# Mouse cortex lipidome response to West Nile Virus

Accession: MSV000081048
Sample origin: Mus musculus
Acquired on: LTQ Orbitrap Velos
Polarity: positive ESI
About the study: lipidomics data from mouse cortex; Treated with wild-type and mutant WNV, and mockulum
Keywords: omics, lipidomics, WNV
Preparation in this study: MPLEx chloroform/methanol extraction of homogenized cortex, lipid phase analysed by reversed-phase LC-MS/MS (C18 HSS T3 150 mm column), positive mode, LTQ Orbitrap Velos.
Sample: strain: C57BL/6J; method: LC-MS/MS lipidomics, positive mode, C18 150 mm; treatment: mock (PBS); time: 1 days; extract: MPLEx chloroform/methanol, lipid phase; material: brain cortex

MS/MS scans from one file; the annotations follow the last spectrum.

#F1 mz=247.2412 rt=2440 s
Main peaks (10-100%): [247.2416 [C18H31+ (precursor)], 135.1166 [C10H15+], 149.1323 [C11H17+ (loss of C7H14)], 121.1010 [C9H13+]]
Other peaks (0-10%): [163.1479 [C12H19+ (loss of C6H12)], 177.1635 [C13H21+ (loss of C5H10)], 191.1791 [C14H23+ (loss of C4H8)], 95.0855 [C7H11+], 107.0855 [C8H11+], 109.1011 [C8H13+], 93.0699 [C7H9+], 165.1634 [C12H21+ (loss of C6H10)], 123.1167 [C9H15+], 205.1949 [C15H25+ (loss of C3H6)], 151.1478 [C11H19+ (loss of C7H12)], 137.1322 [C10H17+], 97.1012 [C7H13+], 179.1792 [C13H23+ (loss of C5H8)], 206.9771, 124.0865]
#F2 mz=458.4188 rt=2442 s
Main peaks (10-100%): [174.1486 [C9H20NO2+], 458.4197 [C27H56NO4+ (precursor)], 325.3094 [C21H41O2+], 156.1380 [C9H18NO+]]
Other peaks (0-10%): [440.4089 [C27H54NO3+ (loss of H2O)], 441.3105, 375.2637, 98.0963, 116.1068]
#F3 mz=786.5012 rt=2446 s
Main peaks (10-100%): [184.0730 [C5H15NO4P+], 786.5042 [C45H73NO8P+ (precursor)], 627.4722 [C36H68O6P+], 645.4826, 164.0078, 725.4465]
Other peaks (0-10%): [120.9657, 485.2030, 568.3336, 279.2655, 95.0866, 446.2149, 185.0781, 481.8782, 370.8824, 697.9966, 675.2031, 286.8566, 401.0067]
#F4 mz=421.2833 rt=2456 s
Main peaks (10-100%): [251.0808 [C15H11N2O2+], 350.1981 [C22H26N2O2+•], 309.1588 [C19H21N2O2+], 308.1510 [C19H20N2O2+•], 421.2835 [C27H37N2O2+ (precursor)], 321.1590 [C20H21N2O2+], 322.1623]
Other peaks (0-10%): [238.0727, 351.2052 [C22H27N2O2+ (loss of C5H10)], 239.0807, 403.2735, 292.1332]
#F5 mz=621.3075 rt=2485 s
Main peaks (10-100%): [621.3092 [C33H51O7P2+ (precursor)], 433.1525 [C19H31O7P2+], 509.1844 [C25H35O7P2+], 271.2051 [C19H27O+]]
Other peaks (0-10%): [279.1139 [C15H20O3P+], 335.1760 [C19H28O3P+], 453.1210 [C21H27O7P2+], 223.0512 [C11H12O3P+], 215.1426 [C15H19O+], 377.0899 [C15H23O7P2+], 147.1164 [C11H15+], 159.0804 [C11H11O+], 244.9971 [C5H11O7P2+], 213.1629 [C16H21+], 565.2478 [C29H43O7P2+ (loss of C4H8)], 243.1742 [C17H23O+], 295.1088 [C15H20O4P+], 189.1635 [C14H21+], 321.0286 [C11H15O7P2+], 193.0410, 239.0463 [C11H12O4P+], 241.1954]
#F6 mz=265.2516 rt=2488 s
Main peaks (10-100%): [265.2518 [C18H33O+ (precursor)], 247.2413 [C18H31+ (loss of H2O)], 97.1010 [C7H13+], 95.0854 [C7H11+], 135.1165 [C10H15+], 109.1009 [C8H13+]]
Other peaks (0-10%): [111.1166 [C8H15+], 121.1009 [C9H13+], 149.1320 [C11H17+], 222.9760, 111.0802 [C7H11O+], 123.1165 [C9H15+], 163.1477 [C12H19+], 223.9773, 97.0647 [C6H9O+], 137.1320 [C10H17+], 125.0957 [C8H13O+], 107.0853 [C8H11+], 151.1477 [C11H19+], 139.1114 [C9H15O+], 93.0698 [C7H9+], 177.1633 [C13H21+ (loss of C5H12O)]]
#F7 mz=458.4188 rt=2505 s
Main peaks (10-100%): [174.1486 [C9H20NO2+], 458.4199 [C27H56NO4+ (precursor)], 325.3095 [C21H41O2+], 156.1381 [C9H18NO+]]
Other peaks (0-10%): [440.4090 [C27H54NO3+ (loss of H2O)]]
#F8 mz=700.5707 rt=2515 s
Main peaks (10-100%): [264.2679 [C18H34N+], 184.0722, 282.2794 [C18H36NO+]]
Other peaks (0-10%): [252.2687 [C17H34N+], 302.1878, 650.6069, 311.2380 [C22H31O+], 513.6988, 650.0195, 270.2415 [C16H32NO2+], 354.3677, 374.6814, 654.1807, 268.2745, 125.0061, 352.4097, 145.1842, 299.1855, 202.1099, 202.1156]
#F9 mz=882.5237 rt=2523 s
Main peaks (10-100%): [697.5147, 824.4897, 131.0850 [C10H11+], 91.0541 [C7H7+], 105.0698 [C8H9+], 119.0852 [C9H11+], 133.1009 [C10H13+], 795.4805, 93.0698 [C7H9+], 95.0853 [C7H11+], 207.9972, 117.0694 [C9H9+], 121.1008 [C9H13+], 145.1007 [C11H13+], 107.0852 [C8H11+], 159.1162 [C12H15+], 143.0847 [C11H11+], 161.1322 [C12H17+], 171.1166 [C13H15+], 109.1008 [C8H13+], 173.1319 [C13H17+], 184.0728]
#F10 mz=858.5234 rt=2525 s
Main peaks (10-100%): [207.9975 [C3H8NNaO6P+], 673.5159, 184.0729, 120.9658, 651.5309]
Other peaks (0-10%): [93.0696 [C7H9+], 119.0854 [C9H11+], 95.0855 [C7H11+], 107.0850 [C8H11+], 131.0851 [C10H11+], 363.2901 [C23H39O3+], 133.1010 [C10H13+], 760.4432, 117.0698 [C9H9+], 121.1010 [C9H13+], 771.4828, 105.0693 [C8H9+], 91.0543 [C7H7+], 145.1005 [C11H13+], 109.1013 [C8H13+], 159.1171 [C12H15+], 385.2699]
#F11 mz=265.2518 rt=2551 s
Main peaks (10-100%): [265.2520 [C18H33O+ (precursor)], 97.1011 [C7H13+], 95.0855 [C7H11+], 109.1010 [C8H13+], 247.2417 [C18H31+ (loss of H2O)], 135.1166 [C10H15+], 121.1010 [C9H13+], 111.0803 [C7H11O+], 222.9762, 149.1323 [C11H17+], 111.1167 [C8H15+], 97.0647 [C6H9O+], 123.1166 [C9H15+], 223.9776]
Other peaks (0-10%): [163.1478 [C12H19+], 107.0855 [C8H11+], 125.0958 [C8H13O+], 93.0698 [C7H9+], 139.1113 [C9H15O+], 137.1322 [C10H17+], 177.1634 [C13H21+ (loss of C5H12O)], 165.1633 [C12H21+]]
#F12 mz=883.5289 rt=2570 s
Main peaks (10-100%): [313.2729 [C19H37O3+], 624.5050, 368.2640, 367.2606 [C18H40O5P+], 314.2765, 311.2364 [C22H31O+], 312.2389, 293.2252 [C22H29+], 294.2292, 797.5062, 269.2258 [C20H29+], 642.5170, 623.4982 [C34H72O7P+], 270.2294, 385.2707 [C18H42O6P+], 227.1768]
Other peaks (0-10%): [283.2405 [C21H31+], 199.1472 [C15H19+], 131.0848 [C10H11+], 95.0854 [C7H11+], 213.1628 [C16H21+], 197.1314 [C15H17+]]
#F13 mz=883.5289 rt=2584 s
Main peaks (10-100%): [313.2729 [C19H37O3+], 367.2608, 311.2362 [C22H31O+], 623.5030, 293.2255 [C22H29+], 269.2256 [C20H29+], 385.2725, 283.2408 [C21H31+], 641.5112]
Other peaks (0-10%): [95.0851 [C7H11+], 157.1014 [C12H13+], 211.1472 [C16H19+], 213.1629 [C16H21+], 199.1480 [C15H19+], 171.1168 [C13H15+], 185.1322 [C14H17+], 131.0850 [C10H11+], 327.2272 [C15H36O5P+], 883.5236 [C47H80O13P+ (precursor)], 335.0698, 267.2102 [C20H27+], 169.1008 [C13H13+]]
#F14 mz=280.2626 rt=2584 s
Main peaks (10-100%): [280.2631 [C18H34NO+ (precursor)], 263.2368 [C18H31O+ (loss of NH3)], 245.2260 [C18H29+ (loss of H2O + NH3)], 109.1011 [C8H13+], 95.0855 [C7H11+], 123.1167 [C9H15+], 165.1636 [C12H21+]]
Other peaks (0-10%): [149.1323 [C11H17+], 135.1167 [C10H15+], 151.1480 [C11H19+], 163.1479 [C12H19+], 179.1793 [C13H23+], 161.1323, 114.0912 [C6H12NO+], 121.1011 [C9H13+], 97.1011 [C7H13+], 133.1010 [C10H13+], 175.1479, 128.1069 [C7H14NO+], 137.1324 [C10H17+], 147.1167 [C11H15+], 142.1224 [C8H16NO+]]
#F15 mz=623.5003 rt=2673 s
Main peaks (10-100%): [95.0854 [C7H11+], 91.0541 [C7H7+], 131.0852 [C10H11+], 105.0697 [C8H9+], 93.0698 [C7H9+], 109.1010 [C8H13+], 119.0853 [C9H11+], 117.0696 [C9H9+], 145.1008 [C11H13+], 623.5024 [C41H67O4+ (precursor)], 107.0853 [C8H11+], 133.1009 [C10H13+], 129.0696 [C10H9+], 123.1165 [C9H15+], 97.1011 [C7H13+], 159.1165 [C12H15+], 143.0852 [C11H11+], 121.1011 [C9H13+], 157.1009 [C12H13+], 313.2731 [C19H37O3+], 147.1166 [C11H15+], 173.1320 [C13H17+]]
#F16 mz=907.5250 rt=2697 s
Main peaks (10-100%): [283.0184 [C6H13NaO9P+], 207.9976, 647.5001]
Other peaks (0-10%): [625.5179, 339.2887 [C21H39O3+], 722.5189, 265.0080 [C6H11NaO8P+], 120.9659]
#F17 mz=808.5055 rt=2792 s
Main peaks (10-100%): [184.0729, 623.5012, 207.9974, 808.5076 [C44H75NO10P+ (precursor)], 667.4659 [C38H68O7P+], 186.0773, 185.0764]
Other peaks (0-10%): [164.0078, 313.2728 [C19H37O3+], 120.9655, 601.5145, 765.4425, 710.5300, 187.0802, 645.4881, 385.2755]
#F18 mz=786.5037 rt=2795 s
Main peaks (10-100%): [184.0729 [C5H15NO4P+], 93.0698 [C7H9+], 91.0541 [C7H7+]]
Other peaks (0-10%): [95.0854 [C7H11+], 107.0854 [C8H11+], 645.4852, 131.0852 [C10H11+], 119.0852 [C9H11+], 121.1009 [C9H13+], 133.1009 [C10H13+], 688.4382, 105.0696 [C8H9+], 117.0694 [C9H9+], 385.2712, 135.1172, 145.1012, 125.0003, 163.1481, 109.1010, 335.2577, 173.1316]
#F19 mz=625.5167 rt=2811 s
Main peaks (10-100%): [339.2886 [C21H39O3+], 95.0854 [C7H11+], 121.1009 [C9H13+], 119.0853 [C9H11+], 91.0541 [C7H7+], 135.1165 [C10H15+], 109.1009 [C8H13+], 93.0697 [C7H9+], 105.0697 [C8H9+], 133.1009 [C10H13+], 625.5179 [C41H69O4+ (precursor)], 203.1788 [C15H23+], 97.1011 [C7H13+], 107.0854 [C8H11+], 265.2522 [C18H33O+], 123.1166 [C9H15+], 149.1320 [C11H17+], 131.0851 [C10H11+], 117.0697 [C9H9+], 147.1165 [C11H15+], 111.1166 [C8H15+]]
Other peaks (0-10%): [393.2985 [C24H41O4+]]
#F20 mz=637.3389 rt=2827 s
Main peaks (10-100%): [431.1559 [C29H20FN2O+], 375.0814, 367.2011 [C15H24FN8O2+], 581.3015 [C34H38FN6O2+ (loss of C2H4N2)]]
Other peaks (0-10%): [311.0477, 417.1828, 385.1794 [C19H22FN6O2+], 337.2291 [C19H30FN2O2+], 353.2091, 319.0812, 281.1037]

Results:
F1 (247.2412): The ion is C18H31+.
F2 (458.4188): C27H56NO4+; most likely C27H55NO4 as [M+H]+. No structure assigned. Likely class: Fatty Acyls.
Chance of each structure for C27H55NO4 [M+H]+: CCCCCCCCCCCCCCCCCC(=O)OC(C)CN(CC(C)O)CC(C)O (in silico) 10%; something else 90%
F3 (786.5012): Formula only (level 4): ion C45H73NO8P+; adduct uncertain.
F4 (421.2833): C27H37N2O2+; most likely C27H36N2O2 as [M+H]+. No structure assigned. Likely class: Anthracenes.
Chance of each structure for C27H36N2O2 [M+H]+: 1-(2-ethylhexylamino)-4-(pentylamino)anthracene-9,10-dione, CCCCCNc1ccc(NCC(CC)CCCC)c2c1C(=O)c1ccccc1C2=O 10%; CCCCCCCCNc1ccc(NCCCCC)c2c1C(=O)c1ccccc1C2=O (in silico) 9%; CCCCC(CC)CNc1ccc(NCCC(C)C)c2c1C(=O)c1ccccc1C2=O 9%; something else 72%
F5 (621.3075): C33H51O7P2+; most likely C33H50O7P2 as [M+H]+. No structure assigned. Likely class: Benzene and substituted derivatives.
Chance of each structure for C33H50O7P2 [M+H]+: CC(C)(C)c1ccc(OP2OCC3(CO2)COP(=O)(Oc2ccc(C(C)(C)C)cc2C(C)(C)C)OC3)c(C(C)(C)C)c1 30%; CC(C)(C)c1ccc(OP2(=O)OCC3(CO2)COP(=O)(c2ccc(C(C)(C)C)cc2C(C)(C)C)OC3)c(C(C)(C)C)c1 (in silico) 4%; something else 66%
F6 (265.2516): The ion is C18H33O+. Likely class: Fatty Acyls.
F7 (458.4188): C27H56NO4+; most likely C27H55NO4 as [M+H]+. No structure assigned. Likely class: Fatty Acyls.
Chance of each structure for C27H55NO4 [M+H]+: CCCCCCCCCCCCCCCCCC(=O)OC(C)CN(CC(C)O)CC(C)O (in silico) 10%; something else 90%
F8 (700.5707): Lipid: HexCer 18:1;O2/16:0 (C40H77NO8, [M+H]+). Double-bond positions are not determined.
F9 (882.5237): Level 3: PS 44:11 | C50H76NO10P | [M+H]+. Sum composition; the individual chains are not resolved.
F10 (858.5234): C46H78NNaO10P+; most likely C46H78NO10P as [M+Na]+. No structure assigned. Likely class: Glycerophospholipids.
F11 (265.2518): The ion is C18H33O+. Likely class: Fatty Acyls.
F12 (883.5289): Lipid PI 38:6 (C47H79O13P, [M+H]+); chains and positions are not fixed.
F13 (883.5289): Lipid PI 38:6 (C47H79O13P, [M+H]+); chains and positions are not fixed.
F14 (280.2626): The ion is C18H34NO+.
F15 (623.5003): C41H67O4+; most likely C41H68O5 as [M+H-H2O]+. No structure assigned. Likely class: Glycerolipids.
F16 (907.5250): C47H81NaO13P+; most likely C47H81O13P as [M+Na]+. No structure assigned. Likely class: Glycerophospholipids.
F17 (808.5055): phosphatidylserine; PS 38:6; C44H74NO10P; [M+H]+.
F18 (786.5037): The ion is C45H73NO8P+. Likely class: Glycerophospholipids.
F19 (625.5167): C41H69O4+; most likely C41H70O5 as [M+H-H2O]+. No structure assigned. Likely class: Glycerolipids.
F20 (637.3389): Level 4: C36H41FN8O2 | [M+H]+.
